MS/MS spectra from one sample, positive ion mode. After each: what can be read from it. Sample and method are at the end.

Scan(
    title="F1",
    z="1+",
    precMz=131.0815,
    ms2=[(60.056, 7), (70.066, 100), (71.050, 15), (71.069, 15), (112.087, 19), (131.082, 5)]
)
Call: Composition C5H11N2O2+; not identified further. Estimated probability 0.94. Elutes at 16.7 min. CE 35.
Fragment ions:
  70.066 C4H8N+ (CH3NO2 lost)
  71.050 C4H7O+ (CH4N2O lost)
  131.082 C5H11N2O2+ precursor

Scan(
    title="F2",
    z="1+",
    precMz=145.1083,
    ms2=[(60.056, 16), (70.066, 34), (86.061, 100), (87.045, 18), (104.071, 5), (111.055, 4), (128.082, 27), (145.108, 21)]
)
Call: C5H13N4O+; most likely C5H12N4O as [M+H]+. No structure assigned. Estimated probability 0.95. Elutes at 16.7 min. CE 35.
Fragment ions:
  70.066 C4H8N+ (CH5N3O lost)
  86.061 C4H8NO+ (CH5N3 lost)
  128.082 C5H10N3O+ (NH3 lost)
  145.108 C5H13N4O+ precursor
Ranked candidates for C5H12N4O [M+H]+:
  4-guanidinobutanamide, NC(=O)CCCN=C(N)N (0.39)
  not listed (0.61)

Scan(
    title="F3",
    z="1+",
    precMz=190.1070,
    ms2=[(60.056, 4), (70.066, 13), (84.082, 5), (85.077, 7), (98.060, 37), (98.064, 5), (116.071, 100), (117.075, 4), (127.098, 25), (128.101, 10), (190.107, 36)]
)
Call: Composition C8H16NO4+; not identified further. Estimated probability 1.00. Elutes at 16.8 min. CE 35.
Fragment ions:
  70.066 C4H8N+
  84.082 C5H10N+
  98.060 C5H8NO+ (C3H8O3 lost)
  116.071 C5H10NO2+ (C3H6O2 lost)
  190.107 C8H16NO4+ precursor

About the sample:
Organism: Bacteroides fragilis
MS platform: Thermo Q-Exactive HF
Material: microbial cells
Method: HILIC-HRMS
Treatment: 13C-labelled inulin tracer
Time: 24 h
Strain: ATCC 25285
Run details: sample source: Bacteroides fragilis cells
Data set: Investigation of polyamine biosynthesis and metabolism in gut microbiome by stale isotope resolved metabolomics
